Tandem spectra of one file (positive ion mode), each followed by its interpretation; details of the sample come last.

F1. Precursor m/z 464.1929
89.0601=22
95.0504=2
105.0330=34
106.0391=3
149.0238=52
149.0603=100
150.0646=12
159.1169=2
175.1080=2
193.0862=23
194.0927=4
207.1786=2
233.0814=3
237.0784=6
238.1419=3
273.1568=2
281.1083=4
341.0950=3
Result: Ion C23H30NO9+, likely [M+NH4]+ of C23H26O9; structure open. Confidence 0.97. Retention 3.9 min.
Candidates for C23H26O9 [M+NH4]+, with the chance of each: O=C(OCCOCCOC(=O)c1ccccc1C(=O)OCCOCCO)c1ccccc1 (in silico): 23%; not listed: 77%
Assigned peaks: 193.0862 C11H13O3+; 149.0603 C9H9O2+; 149.0238 C8H5O3+; 105.0330 C7H5O+; 89.0601 C4H9O2+

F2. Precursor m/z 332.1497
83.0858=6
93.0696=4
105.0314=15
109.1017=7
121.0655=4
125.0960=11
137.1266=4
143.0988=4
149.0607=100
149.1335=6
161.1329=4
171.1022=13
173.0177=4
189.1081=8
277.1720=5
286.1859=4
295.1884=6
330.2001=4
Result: Composition C18H22NO5+; not identified further. Confidence 0.91. Retention 4.0 min.
Assigned peaks: 171.1022 C9H15O3+; 149.1335 C11H17+; 149.0607 C9H9O2+; 125.0960 C8H13O+; 109.1017 C8H13+; 93.0696 C7H9+; 83.0858 C6H11+

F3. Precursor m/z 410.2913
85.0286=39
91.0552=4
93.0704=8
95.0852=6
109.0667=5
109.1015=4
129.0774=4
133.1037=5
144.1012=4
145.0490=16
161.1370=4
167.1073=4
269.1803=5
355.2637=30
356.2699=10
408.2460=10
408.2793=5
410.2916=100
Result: CAR 16:3;O, C23H39NO5, [M+H]+; acylcarnitine by its class-specific fragments. Retention 4.0 min.
Assigned peaks: 410.2916 precursor; 167.1073 C10H15O2+; 145.0490 C6H9O4+; 144.1012 C7H14NO2+; 109.1015 C8H13+; 95.0852 C7H11+; 93.0704 C7H9+; 91.0552 C7H7+; 85.0286 C4H5O2+

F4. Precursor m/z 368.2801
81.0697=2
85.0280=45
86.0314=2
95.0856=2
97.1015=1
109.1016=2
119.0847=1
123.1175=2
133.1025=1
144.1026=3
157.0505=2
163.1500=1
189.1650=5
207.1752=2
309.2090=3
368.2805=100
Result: Composition C21H38NO4+; not identified further. Class: Fatty Acyls. Confidence 1.00. Retention 4.1 min.
Assigned peaks: 368.2805 precursor; 207.1752 C14H23O+; 189.1650 C14H21+; 144.1026 C7H14NO2+; 123.1175 C9H15+; 85.0280 C4H5O2+; 81.0697 C6H9+

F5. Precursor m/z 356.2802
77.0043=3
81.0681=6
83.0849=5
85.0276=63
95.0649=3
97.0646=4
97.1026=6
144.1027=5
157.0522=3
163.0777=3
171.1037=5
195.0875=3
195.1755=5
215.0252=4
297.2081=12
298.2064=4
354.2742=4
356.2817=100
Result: Level 3: CAR 13:1 | C20H37NO4 | [M+H]+. Double-bond position and branching are not determined. Retention 4.1 min.
Assigned peaks: 356.2817 precursor; 195.1755 C13H23O+; 144.1027 C7H14NO2+; 97.0646 C6H9O+; 85.0276 C4H5O2+; 83.0849 C6H11+

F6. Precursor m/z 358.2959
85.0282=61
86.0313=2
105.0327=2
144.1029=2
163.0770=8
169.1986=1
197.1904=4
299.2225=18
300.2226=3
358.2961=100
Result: CAR 13:0, C20H39NO4, [M+H]+; acylcarnitine by its class-specific fragments. Retention 4.3 min.
Assigned peaks: 358.2961 precursor; 299.2225 C17H31O4+ (loss of C3H9N); 197.1904 C13H25O+; 85.0282 C4H5O2+

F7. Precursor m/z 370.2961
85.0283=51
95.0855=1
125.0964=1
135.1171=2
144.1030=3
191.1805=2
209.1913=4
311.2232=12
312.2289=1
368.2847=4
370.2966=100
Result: Fragments are those of a acylcarnitine. Mass fits CAR 14:1, C21H39NO4, as [M+H]+. The chain is known only by its carbons and double bonds. Retention 4.4 min.
Assigned peaks: 370.2966 precursor; 311.2232 C18H31O4+ (loss of C3H9N); 209.1913 C14H25O+; 144.1030 C7H14NO2+; 85.0283 C4H5O2+

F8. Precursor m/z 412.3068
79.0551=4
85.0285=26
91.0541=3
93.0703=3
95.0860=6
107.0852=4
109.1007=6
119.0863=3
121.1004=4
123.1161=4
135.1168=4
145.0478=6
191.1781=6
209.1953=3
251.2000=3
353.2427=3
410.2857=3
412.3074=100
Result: Composition C23H42NO5+; not identified further. Confidence 0.97. Retention 4.4 min.
Assigned peaks: 412.3074 precursor; 251.2000 C16H27O2+; 135.1168 C10H15+; 123.1161 C9H15+; 121.1004 C9H13+; 119.0863 C9H11+; 109.1007 C8H13+; 107.0852 C8H11+; 95.0860 C7H11+; 93.0703 C7H9+; 91.0541 C7H7+; 85.0285 C4H5O2+; 79.0551 C6H7+

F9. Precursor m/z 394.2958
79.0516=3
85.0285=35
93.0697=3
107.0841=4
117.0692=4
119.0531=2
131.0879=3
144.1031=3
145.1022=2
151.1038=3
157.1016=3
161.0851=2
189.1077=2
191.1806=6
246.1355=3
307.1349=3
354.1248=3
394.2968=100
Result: Composition C23H40NO4+; not identified further. Class: Fatty Acyls. Confidence 0.93. Retention 4.5 min.
Assigned peaks: 394.2968 precursor; 191.1806 C14H23+; 157.1016 C12H13+; 145.1022 C11H13+; 144.1031 C7H14NO2+; 117.0692 C9H9+; 93.0697 C7H9+; 85.0285 C4H5O2+

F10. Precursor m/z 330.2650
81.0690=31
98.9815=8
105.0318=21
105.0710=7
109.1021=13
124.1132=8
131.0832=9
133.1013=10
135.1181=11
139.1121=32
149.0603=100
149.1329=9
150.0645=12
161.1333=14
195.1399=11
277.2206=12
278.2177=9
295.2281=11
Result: Composition C18H36NO4+; not identified further. Confidence 0.98. Retention 4.5 min.
Assigned peaks: 295.2281 C18H31O3+ (loss of H2O + NH3); 161.1333 C12H17+; 149.1329 C11H17+; 149.0603 C9H9O2+; 139.1121 C9H15O+; 133.1013 C10H13+; 109.1021 C8H13+; 105.0710 C8H9+

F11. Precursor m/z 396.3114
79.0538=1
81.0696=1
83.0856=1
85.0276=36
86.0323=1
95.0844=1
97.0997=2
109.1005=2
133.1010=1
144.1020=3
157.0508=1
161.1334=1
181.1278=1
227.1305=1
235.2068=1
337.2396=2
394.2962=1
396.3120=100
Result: Level 3: CAR 16:2 | C23H41NO4 | [M+H]+. Retention 4.6 min.
Assigned peaks: 396.3120 precursor; 144.1020 C7H14NO2+; 109.1005 C8H13+; 85.0276 C4H5O2+

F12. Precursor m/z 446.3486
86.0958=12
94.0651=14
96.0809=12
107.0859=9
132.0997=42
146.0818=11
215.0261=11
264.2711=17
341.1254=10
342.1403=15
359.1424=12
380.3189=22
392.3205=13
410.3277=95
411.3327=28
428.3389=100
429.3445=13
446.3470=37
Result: Composition C24H48NO6+; not identified further. Confidence 0.92. Retention 4.8 min.
Assigned peaks: 446.3470 precursor; 428.3389 C24H46NO5+ (loss of H2O); 410.3277 C24H44NO4+ (loss of 2 H2O); 146.0818 C6H12NO3+; 107.0859 C8H11+; 96.0809 C6H10N+; 94.0651 C6H8N+; 86.0958 C5H12N+

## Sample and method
Species: Homo sapiens
Acquired on: maXis
Preparation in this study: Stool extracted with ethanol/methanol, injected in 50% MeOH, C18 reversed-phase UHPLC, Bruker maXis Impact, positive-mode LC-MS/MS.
Recent antibiotic use: Never
Material: stool
Clinical group: rotavirus vaccine responder
Extract: ethanol extraction
Project: CMI - UVA Fecal Metabolomics 10.11.2018
